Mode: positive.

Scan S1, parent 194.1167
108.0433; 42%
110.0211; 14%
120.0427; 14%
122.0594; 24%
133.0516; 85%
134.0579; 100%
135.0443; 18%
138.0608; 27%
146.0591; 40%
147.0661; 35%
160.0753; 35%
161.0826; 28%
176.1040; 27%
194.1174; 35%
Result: Likely formula C11H15NO2 ([M+H]+, ion C11H16NO2+). It comes off at 320 s.
Peak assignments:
  194.1174: C11H16NO2+ precursor
  161.0826: C10H11NO+•
  160.0753: C10H10NO+ loss of CH6O
  147.0661: C9H9NO+•
  146.0591: C9H8NO+ loss of C2H8O
  134.0579: C8H8NO+ loss of C3H8O
  133.0516: C8H7NO+•
  122.0594: C7H8NO+ loss of C4H8O
  120.0427: C7H6NO+ loss of C4H10O
  108.0433: C6H6NO+ loss of C5H10O

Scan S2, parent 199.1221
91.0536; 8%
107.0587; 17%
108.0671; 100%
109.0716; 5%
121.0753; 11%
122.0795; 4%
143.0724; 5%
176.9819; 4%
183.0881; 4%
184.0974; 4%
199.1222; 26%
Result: Likely formula C13H14N2 ([M+H]+, ion C13H15N2+). It comes off at 324 s.
Peak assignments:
  199.1222: C13H15N2+ precursor
  121.0753: C7H9N2+ loss of C6H6
  108.0671: C6H8N2+•
  107.0587: C6H7N2+ loss of C7H8
  91.0536: C7H7+ loss of C6H8N2

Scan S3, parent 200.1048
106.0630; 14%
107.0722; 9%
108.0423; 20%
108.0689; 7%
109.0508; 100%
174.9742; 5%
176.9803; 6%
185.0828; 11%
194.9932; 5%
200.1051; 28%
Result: Unassigned. It comes off at 334 s.

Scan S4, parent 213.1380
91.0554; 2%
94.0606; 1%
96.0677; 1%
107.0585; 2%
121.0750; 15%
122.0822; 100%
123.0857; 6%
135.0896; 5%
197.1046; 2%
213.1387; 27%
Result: Likely formula C14H16N2 ([M+H]+, ion C14H17N2+). It comes off at 340 s.
Possible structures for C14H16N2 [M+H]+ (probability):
  3,5-dimethyl-2-(2-phenylethyl)pyrazine, Cc1cnc(CCc2ccccc2)c(C)n1 (0.09)
  2,5-dimethyl-3-(2-phenylethyl)pyrazine, Cc1cnc(C)c(CCc2ccccc2)n1 (in silico) (0.03)
  none of these (0.88)
Peak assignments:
  213.1387: C14H17N2+ precursor
  135.0896: C8H11N2+ loss of C6H6
  122.0822: C7H10N2+•
  121.0750: C7H9N2+ loss of C7H8

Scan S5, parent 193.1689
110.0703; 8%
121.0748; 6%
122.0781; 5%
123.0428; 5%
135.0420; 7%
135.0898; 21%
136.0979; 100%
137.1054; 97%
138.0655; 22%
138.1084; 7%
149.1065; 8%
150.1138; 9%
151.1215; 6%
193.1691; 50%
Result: Likely formula C12H20N2 ([M+H]+, ion C12H21N2+). It comes off at 340 s.
Possible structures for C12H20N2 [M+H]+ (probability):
  Pyrazine, trimethyl(3-methylbutyl)-, Cc1nc(C)c(CCC(C)C)nc1C (0.49)
  2,3,5-Trimethyl-6-(2-methylbutyl)pyrazine, CCC(C)Cc1nc(C)c(C)nc1C (0.15)
  none of these (0.36)
Peak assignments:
  193.1691: C12H21N2+ precursor
  151.1215: C9H15N2+ loss of C3H6
  149.1065: C9H13N2+ loss of C3H8
  137.1054: C8H13N2+ loss of C4H8
  136.0979: C8H12N2+•
  135.0898: C8H11N2+ loss of C4H10
  121.0748: C7H9N2+ loss of C5H12

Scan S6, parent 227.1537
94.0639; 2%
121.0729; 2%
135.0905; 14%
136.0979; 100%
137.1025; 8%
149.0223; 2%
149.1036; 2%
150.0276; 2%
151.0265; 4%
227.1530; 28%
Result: Likely formula C15H18N2 ([M+H]+, ion C15H19N2+). It comes off at 342 s.
Possible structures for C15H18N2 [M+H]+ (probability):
  2,3,5-trimethyl-6-(2-phenylethyl)pyrazine, Cc1nc(C)c(CCc2ccccc2)nc1C (0.22)
  none of these (0.78)
Peak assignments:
  227.1530: C15H19N2+ precursor
  136.0979: C8H12N2+•
  135.0905: C8H11N2+ loss of C7H8

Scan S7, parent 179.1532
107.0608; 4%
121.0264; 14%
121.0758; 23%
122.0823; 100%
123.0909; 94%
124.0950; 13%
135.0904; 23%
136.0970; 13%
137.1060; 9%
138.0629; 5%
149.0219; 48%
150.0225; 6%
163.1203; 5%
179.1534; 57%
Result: Likely formula C11H18N2 ([M+H]+, ion C11H19N2+). It comes off at 342 s.
Possible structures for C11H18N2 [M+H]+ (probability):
  Cc1cnc(C)c(CCC(C)C)n1 (0.48)
  3,5-dimethyl-2-(3-methylbutyl)pyrazine, Cc1cnc(CCC(C)C)c(C)n1 (0.12)
  5-Isopentyl-2,3-dimethylpyrazine, Cc1ncc(CCC(C)C)nc1C (0.04)
  none of these (0.36)
Peak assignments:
  179.1534: C11H19N2+ precursor
  137.1060: C8H13N2+ loss of C3H6
  135.0904: C8H11N2+ loss of C3H8
  123.0909: C7H11N2+ loss of C4H8
  122.0823: C7H10N2+•
  121.0758: C7H9N2+ loss of C4H10

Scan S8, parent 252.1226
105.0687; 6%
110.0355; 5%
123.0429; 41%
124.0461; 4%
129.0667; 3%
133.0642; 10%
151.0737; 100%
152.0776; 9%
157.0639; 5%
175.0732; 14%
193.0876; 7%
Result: The ion is C13H18NO4+. Class: Phenol esters. It comes off at 351 s.
Possible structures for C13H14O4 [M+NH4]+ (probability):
  4-Allyl-1,2-diacetoxybenzene, C=CCc1ccc(OC(C)=O)c(OC(C)=O)c1 (0.35)
  (2-acetyloxy-3-prop-2-enylphenyl) acetate, C=CCc1cccc(OC(C)=O)c1OC(C)=O (0.05)
  none of these (0.60)
Peak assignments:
  175.0732: C11H11O2+ loss of C2H7NO2
  157.0639: C11H9O+ loss of C2H9NO3
  151.0737: C9H11O2+ loss of C4H7NO2
  133.0642: C9H9O+ loss of C4H9NO3
  123.0429: C7H7O2+ loss of C6H11NO2
  105.0687: C8H9+ loss of C5H9NO4

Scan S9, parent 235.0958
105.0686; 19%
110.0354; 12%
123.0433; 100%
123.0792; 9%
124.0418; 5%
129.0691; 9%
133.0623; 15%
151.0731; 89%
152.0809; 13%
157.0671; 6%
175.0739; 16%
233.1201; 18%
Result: Likely formula C13H14O4 ([M+H]+, ion C13H15O4+). It comes off at 352 s.
Possible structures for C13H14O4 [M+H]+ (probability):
  [2-acetyloxy-4-[(E)-prop-1-enyl]phenyl] acetate, CC=Cc1ccc(OC(C)=O)c(OC(C)=O)c1 (0.16)
  (2-acetyloxy-3-prop-2-enylphenyl) acetate, C=CCc1cccc(OC(C)=O)c1OC(C)=O (0.07)
  (4-acetyl-3-hydroxy-2-prop-2-enylphenyl) acetate, C=CCc1c(OC(C)=O)ccc(C(C)=O)c1O (0.03)
  none of these (0.74)
Peak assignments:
  175.0739: C11H11O2+ loss of C2H4O2
  152.0809: C9H12O2+•
  151.0731: C9H11O2+ loss of C4H4O2
  129.0691: C10H9+ loss of C3H6O4
  123.0792: C8H11O+ loss of C5H4O3
  123.0433: C7H7O2+ loss of C6H8O2
  110.0354: C6H6O2+•
  105.0686: C8H9+ loss of C5H6O4

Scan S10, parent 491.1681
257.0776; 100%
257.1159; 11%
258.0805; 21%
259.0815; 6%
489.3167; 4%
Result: The ion is C26H28NaO8+. It comes off at 354 s.
Peak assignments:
  257.1159: C16H17O3+

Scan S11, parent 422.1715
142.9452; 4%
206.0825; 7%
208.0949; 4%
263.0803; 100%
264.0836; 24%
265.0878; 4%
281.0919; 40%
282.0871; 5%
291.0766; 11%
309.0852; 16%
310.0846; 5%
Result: Likely formula C23H23N3O5 ([M+H]+, ion C23H24N3O5+). It comes off at 356 s.
Possible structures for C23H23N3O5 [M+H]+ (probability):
  CC(C)CC(NC(=O)c1cc2c([nH]c3ccccc32)c(-c2ccc(CO)o2)n1)C(=O)O (in silico) (0.11)
  CCC(C)C(NC(=O)c1cc2c([nH]c3ccccc32)c(-c2ccc(CO)o2)n1)C(=O)O (in silico) (0.08)
  none of these (0.81)
Peak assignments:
  310.0846: C21H12NO2+ loss of C2H12N2O3
  309.0852: C17H13N2O4+ loss of C6H11NO
  281.0919: C21H13O+ loss of C2H11N3O4
  263.0803: C16H11N2O2+ loss of C7H13NO3

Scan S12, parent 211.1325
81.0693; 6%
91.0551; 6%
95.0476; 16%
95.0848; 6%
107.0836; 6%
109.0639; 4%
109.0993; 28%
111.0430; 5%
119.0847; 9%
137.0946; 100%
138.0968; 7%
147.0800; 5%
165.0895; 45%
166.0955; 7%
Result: Likely formula C12H18O3 ([M+H]+, ion C12H19O3+). It comes off at 357 s.
Peak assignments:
  165.0895: C10H13O2+ loss of C2H6O
  147.0800: C10H11O+ loss of C2H8O2
  137.0946: C9H13O+ loss of C3H6O2
  119.0847: C9H11+ loss of C3H8O3
  111.0430: C6H7O2+ loss of C6H12O
  109.0993: C8H13+ loss of C4H6O3
  109.0639: C7H9O+ loss of C5H10O2
  107.0836: C8H11+ loss of C4H8O3
  95.0848: C7H11+ loss of C5H8O3
  95.0476: C6H7O+ loss of C6H12O2
  81.0693: C6H9+ loss of C6H10O3

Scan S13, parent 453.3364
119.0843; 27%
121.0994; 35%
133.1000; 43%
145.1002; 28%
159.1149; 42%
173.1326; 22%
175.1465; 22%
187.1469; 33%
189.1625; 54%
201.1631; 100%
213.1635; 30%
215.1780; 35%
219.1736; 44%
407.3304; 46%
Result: The ion is C30H45O3+. It comes off at 366 s.
Peak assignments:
  219.1736: C15H23O+
  215.1780: C16H23+
  201.1631: C15H21+
  189.1625: C14H21+
  187.1469: C14H19+
  175.1465: C13H19+
  159.1149: C12H15+
  145.1002: C11H13+
  133.1000: C10H13+
  121.0994: C9H13+
  119.0843: C9H11+

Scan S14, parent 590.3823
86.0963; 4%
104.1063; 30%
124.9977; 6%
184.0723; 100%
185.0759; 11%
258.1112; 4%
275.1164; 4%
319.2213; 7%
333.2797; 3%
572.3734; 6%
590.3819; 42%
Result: Likely formula C30H56NO8P ([M+H]+, ion C30H57NO8P+). Class: Glycerophospholipids. It comes off at 448 s.
Possible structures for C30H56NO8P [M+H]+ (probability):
  CCCCCc1oc(CCCCCCCCCCC(=O)OCC(O)COP(=O)([O-])OCC[N+](C)(C)C)c(C)c1C (in silico) (0.13)
  CCCCCc1oc(CCCCCCCCCCC(=O)OC(CO)COP(=O)([O-])OCC[N+](C)(C)C)c(C)c1C (in silico) (0.07)
  none of these (0.80)
Peak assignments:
  590.3819: C30H57NO8P+ precursor
  184.0723: C5H15NO4P+
  124.9977: C2H6O4P+
  104.1063: C5H14NO+
  86.0963: C5H12N+

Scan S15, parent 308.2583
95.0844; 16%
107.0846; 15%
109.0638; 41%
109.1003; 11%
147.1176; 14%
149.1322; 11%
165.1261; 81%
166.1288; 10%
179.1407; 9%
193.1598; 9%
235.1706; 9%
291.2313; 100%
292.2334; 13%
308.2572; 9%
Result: The ion is C19H34NO2+. It comes off at 472 s.
Peak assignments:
  308.2572: C19H34NO2+ precursor
  291.2313: C19H31O2+ loss of NH3
  179.1407: C12H19O+ loss of C7H15NO
  165.1261: C11H17O+ loss of C8H17NO
  149.1322: C11H17+ loss of C8H17NO2
  109.1003: C8H13+ loss of C11H21NO2
  109.0638: C7H9O+ loss of C12H25NO
  107.0846: C8H11+
  95.0844: C7H11+

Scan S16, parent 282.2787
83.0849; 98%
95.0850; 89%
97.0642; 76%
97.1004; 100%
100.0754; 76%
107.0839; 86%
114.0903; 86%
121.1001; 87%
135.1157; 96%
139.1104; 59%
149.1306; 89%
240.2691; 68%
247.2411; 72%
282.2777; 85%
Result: The ion is C18H36NO+. It comes off at 507 s.
Peak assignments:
  282.2777: C18H36NO+ precursor
  247.2411: C18H31+ loss of H2O + NH3
  149.1306: C11H17+ loss of C7H19NO
  139.1104: C9H15O+ loss of C9H21N
  135.1157: C10H15+ loss of C8H21NO
  121.1001: C9H13+ loss of C9H23NO
  114.0903: C6H12NO+ loss of C12H24
  107.0839: C8H11+ loss of C10H25NO
  100.0754: C5H10NO+ loss of C13H26
  97.1004: C7H13+ loss of C11H23NO
  97.0642: C6H9O+ loss of C12H27N
  95.0850: C7H11+ loss of C11H25NO
  83.0849: C6H11+ loss of C12H25NO

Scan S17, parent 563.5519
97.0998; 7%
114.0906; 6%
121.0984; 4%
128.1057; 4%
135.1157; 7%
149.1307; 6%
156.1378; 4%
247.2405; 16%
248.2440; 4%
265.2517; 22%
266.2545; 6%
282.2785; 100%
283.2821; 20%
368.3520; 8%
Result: The ion is C36H71N2O2+. It comes off at 511 s.
Peak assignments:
  282.2785: C18H36NO+
  265.2517: C18H33O+
  247.2405: C18H31+
  156.1378: C9H18NO+
  149.1307: C11H17+
  135.1157: C10H15+
  128.1057: C7H14NO+
  114.0906: C6H12NO+
  97.0998: C7H13+

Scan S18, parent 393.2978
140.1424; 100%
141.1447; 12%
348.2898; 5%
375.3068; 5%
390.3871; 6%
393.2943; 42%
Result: Unknown. It comes off at 511 s.

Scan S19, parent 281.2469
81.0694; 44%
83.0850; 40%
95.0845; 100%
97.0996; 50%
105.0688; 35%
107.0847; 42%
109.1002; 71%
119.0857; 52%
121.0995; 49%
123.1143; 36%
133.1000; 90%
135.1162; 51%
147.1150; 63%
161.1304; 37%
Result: The ion is C18H33O2+. It comes off at 514 s.
Peak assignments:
  147.1150: C11H15+ loss of C7H18O2
  135.1162: C10H15+ loss of C8H18O2
  133.1000: C10H13+ loss of C8H20O2
  121.0995: C9H13+ loss of C9H20O2
  109.1002: C8H13+ loss of C10H20O2
  107.0847: C8H11+ loss of C10H22O2
  105.0688: C8H9+ loss of C10H24O2
  97.0996: C7H13+ loss of C11H20O2
  95.0845: C7H11+ loss of C11H22O2
  83.0850: C6H11+ loss of C12H22O2
  81.0694: C6H9+

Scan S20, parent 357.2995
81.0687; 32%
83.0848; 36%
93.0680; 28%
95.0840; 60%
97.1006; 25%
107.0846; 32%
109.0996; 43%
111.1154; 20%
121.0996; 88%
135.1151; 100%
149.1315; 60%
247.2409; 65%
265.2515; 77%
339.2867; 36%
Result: Lipid MG 18:1 (C21H40O4, [M+H]+), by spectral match. Double-bond position and branching are not determined. It comes off at 516 s.
Peak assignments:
  339.2867: C21H39O3+ loss of H2O
  265.2515: C18H33O+ loss of C3H8O3
  247.2409: C18H31+ loss of C3H10O4
  149.1315: C11H17+
  135.1151: C10H15+
  121.0996: C9H13+
  111.1154: C8H15+
  109.0996: C8H13+
  107.0846: C8H11+
  97.1006: C7H13+
  95.0840: C7H11+
  83.0848: C6H11+
  81.0687: C6H9+

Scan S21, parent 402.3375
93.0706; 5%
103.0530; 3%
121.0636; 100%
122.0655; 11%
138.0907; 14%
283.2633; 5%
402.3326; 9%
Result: Likely formula C26H43NO2 ([M+H]+, ion C26H44NO2+). Class: Phenols. It comes off at 526 s.
Peak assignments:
  402.3326: C26H44NO2+ precursor
  138.0907: C8H12NO+
  121.0636: C8H9O+

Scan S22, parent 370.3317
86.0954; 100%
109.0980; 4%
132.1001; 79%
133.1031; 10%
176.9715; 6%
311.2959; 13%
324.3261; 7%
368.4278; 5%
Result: Likely formula C22H43NO3 ([M+H]+, ion C22H44NO3+). It comes off at 532 s.
Possible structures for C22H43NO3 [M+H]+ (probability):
  Leu-C16:0, CCCCCCCCCCCCCCCC(=O)NC(CC(C)C)C(=O)O (0.30)
  N-Palmitoyl isoleucine, CCCCCCCCCCCCCCCC(=O)NC(C(=O)O)C(C)CC (0.09)
  none of these (0.61)
Peak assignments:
  132.1001: C6H14NO2+
  86.0954: C5H12N+

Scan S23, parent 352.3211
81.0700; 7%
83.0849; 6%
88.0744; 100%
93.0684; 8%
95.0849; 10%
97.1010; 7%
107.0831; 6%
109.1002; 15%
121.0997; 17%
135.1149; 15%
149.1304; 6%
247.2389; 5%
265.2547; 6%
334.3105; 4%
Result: Likely formula C22H41NO2 ([M+H]+, ion C22H42NO2+). It comes off at 535 s.
Possible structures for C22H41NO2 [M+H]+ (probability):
  1-morpholin-4-yloctadec-9-en-1-one, CCCCCCCCC=CCCCCCCCC(=O)N1CCOCC1 (0.45)
  none of these (0.55)
Peak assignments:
  247.2389: C18H31+ loss of C4H11NO2
  149.1304: C11H17+
  135.1149: C10H15+
  121.0997: C9H13+
  109.1002: C8H13+
  97.1010: C7H13+
  95.0849: C7H11+
  93.0684: C7H9+
  88.0744: C4H10NO+
  83.0849: C6H11+
  81.0700: C6H9+

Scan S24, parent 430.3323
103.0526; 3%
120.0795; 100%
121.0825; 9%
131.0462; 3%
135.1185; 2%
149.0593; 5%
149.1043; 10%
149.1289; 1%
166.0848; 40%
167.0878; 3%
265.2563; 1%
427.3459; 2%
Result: Likely formula C27H43NO3 ([M+H]+, ion C27H44NO3+). It comes off at 537 s.
Peak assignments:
  166.0848: C9H12NO2+
  149.0593: C9H9O2+
  120.0795: C8H10N+

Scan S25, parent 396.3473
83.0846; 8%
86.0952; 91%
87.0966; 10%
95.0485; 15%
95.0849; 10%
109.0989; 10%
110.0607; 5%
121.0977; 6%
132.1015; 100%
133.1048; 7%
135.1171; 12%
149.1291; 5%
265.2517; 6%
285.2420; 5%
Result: Lipid FA 18:1 amide of leucine (C24H45NO3, [M+H]+), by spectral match. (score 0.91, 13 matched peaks). It comes off at 540 s.
Peak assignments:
  265.2517: C18H33O+ loss of C6H13NO2
  132.1015: C6H14NO2+
  95.0849: C7H11+
  86.0952: C5H12N+
  83.0846: C6H11+

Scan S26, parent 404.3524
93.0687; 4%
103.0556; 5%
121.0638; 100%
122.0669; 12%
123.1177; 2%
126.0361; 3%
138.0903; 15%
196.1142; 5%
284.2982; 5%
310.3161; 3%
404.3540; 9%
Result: Likely formula C26H45NO2 ([M+H]+, ion C26H46NO2+). It comes off at 552 s.
Peak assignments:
  138.0903: C8H12NO+
  121.0638: C8H9O+
  93.0687: C7H9+

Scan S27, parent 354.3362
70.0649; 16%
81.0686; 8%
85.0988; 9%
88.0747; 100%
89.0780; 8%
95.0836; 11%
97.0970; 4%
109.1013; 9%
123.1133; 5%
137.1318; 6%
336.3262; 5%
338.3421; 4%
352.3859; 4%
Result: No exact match. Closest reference: a known compound, CCCCCCCCCCCCCCCCCC(=O)NC(C)C(=O)O ([M+H]+ 356.3159), shifted by -1.9793 (+CH2 -O). (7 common, 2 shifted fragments) Ion C22H44NO2+, neutral C22H43NO2. The link is tentative. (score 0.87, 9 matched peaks). It comes off at 563 s.
Peak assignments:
  137.1318: C10H17+
  109.1013: C8H13+
  95.0836: C7H11+
  88.0747: C4H10NO+
  81.0686: C6H9+

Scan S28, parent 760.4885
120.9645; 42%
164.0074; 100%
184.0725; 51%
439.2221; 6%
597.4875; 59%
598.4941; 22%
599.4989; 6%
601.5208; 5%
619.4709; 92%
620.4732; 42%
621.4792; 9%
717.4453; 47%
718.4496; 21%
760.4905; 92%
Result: The ion is best explained as C43H71NO8P+. It comes off at 607 s.
Peak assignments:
  760.4905: C43H71NO8P+ precursor
  717.4453: C41H66O8P+ loss of C2H5N
  619.4709: C41H63O4+ loss of C2H8NO4P
  439.2221: C23H36O6P+
  184.0725: C5H15NO4P+

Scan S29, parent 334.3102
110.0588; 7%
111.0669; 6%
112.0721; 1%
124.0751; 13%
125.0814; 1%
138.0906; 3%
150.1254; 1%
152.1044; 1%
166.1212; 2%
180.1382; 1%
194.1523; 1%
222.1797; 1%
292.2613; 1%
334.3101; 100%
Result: Precursor ion composition C22H40NO+; no structure assigned. It comes off at 618 s.
Peak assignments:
  334.3101: C22H40NO+ precursor
  292.2613: C19H34NO+ loss of C3H6
  194.1523: C12H20NO+ loss of C10H20
  166.1212: C10H16NO+ loss of C12H24
  150.1254: C10H16N+ loss of C12H24O
  138.0906: C8H12NO+ loss of C14H28
  124.0751: C7H10NO+
  110.0588: C6H8NO+

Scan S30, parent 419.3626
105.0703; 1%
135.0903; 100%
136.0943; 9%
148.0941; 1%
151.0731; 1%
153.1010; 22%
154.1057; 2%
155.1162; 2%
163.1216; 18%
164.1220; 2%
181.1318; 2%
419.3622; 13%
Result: Likely formula C26H46N2O2 ([M+H]+, ion C26H47N2O2+). It comes off at 631 s.
Possible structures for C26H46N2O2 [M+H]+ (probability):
  (3,5,6-trimethylpyrazin-2-yl)methyl octadecanoate, CCCCCCCCCCCCCCCCCC(=O)OCc1nc(C)c(C)nc1C (0.46)
  2-(2,4-diaminophenyl)ethyl octadecanoate, CCCCCCCCCCCCCCCCCC(=O)OCCc1ccc(N)cc1N (0.08)
  none of these (0.46)
Peak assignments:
  163.1216: C10H15N2+
  153.1010: C8H13N2O+
  135.0903: C8H11N2+

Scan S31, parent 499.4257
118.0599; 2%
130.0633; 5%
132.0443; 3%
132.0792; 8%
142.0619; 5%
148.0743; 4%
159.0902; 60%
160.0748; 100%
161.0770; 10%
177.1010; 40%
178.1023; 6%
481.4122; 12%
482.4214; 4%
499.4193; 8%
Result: Neutral formula C32H54N2O2 ([M+H]+); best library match N-behenoyl-5-hydroxytryptamide, SMILES CCCCCCCCCCCCCCCCCCCCCC(=O)NCCc1c[nH]c2ccc(O)cc12. Chain isomers are possible. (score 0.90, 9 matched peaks). It comes off at 639 s.
Peak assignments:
  499.4193: C32H55N2O2+ precursor
  481.4122: C32H53N2O+ loss of H2O
  177.1010: C10H13N2O+
  160.0748: C10H10NO+
  159.0902: C10H11N2+
  148.0743: C9H10NO+
  132.0792: C9H10N+
  132.0443: C8H6NO+
  130.0633: C9H8N+

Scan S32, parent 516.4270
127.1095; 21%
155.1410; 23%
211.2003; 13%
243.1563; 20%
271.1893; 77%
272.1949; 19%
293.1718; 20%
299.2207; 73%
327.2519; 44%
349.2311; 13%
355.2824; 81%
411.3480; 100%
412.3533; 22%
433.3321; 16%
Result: The ion is C29H58NO6+. It comes off at 649 s.
Peak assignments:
  411.3480: C28H45NO+•
  355.2824: C21H39O4+ loss of C8H19NO2
  327.2519: C19H35O4+ loss of C10H23NO2
  299.2207: C17H31O4+
  271.1893: C15H27O4+
  243.1563: C13H23O4+
  155.1410: C10H19O+

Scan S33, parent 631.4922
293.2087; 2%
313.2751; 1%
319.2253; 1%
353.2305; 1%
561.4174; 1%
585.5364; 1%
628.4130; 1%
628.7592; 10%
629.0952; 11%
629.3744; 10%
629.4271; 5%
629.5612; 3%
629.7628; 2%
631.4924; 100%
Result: No confident match or formula. It comes off at 664 s.

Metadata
Source given for the study: food metagenome
Mass spectrometer: maXis
Study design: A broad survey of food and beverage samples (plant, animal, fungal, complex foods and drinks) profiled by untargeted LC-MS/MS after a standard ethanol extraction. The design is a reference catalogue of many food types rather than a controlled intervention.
Material: Fondant_chocolate_covered
Setting: solid material, frozen
Food category: food_source_complex
Method: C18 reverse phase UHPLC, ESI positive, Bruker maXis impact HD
Extract: ethanol-water (19:1)
Project: GFOP - Food - Beverage - Data set 1
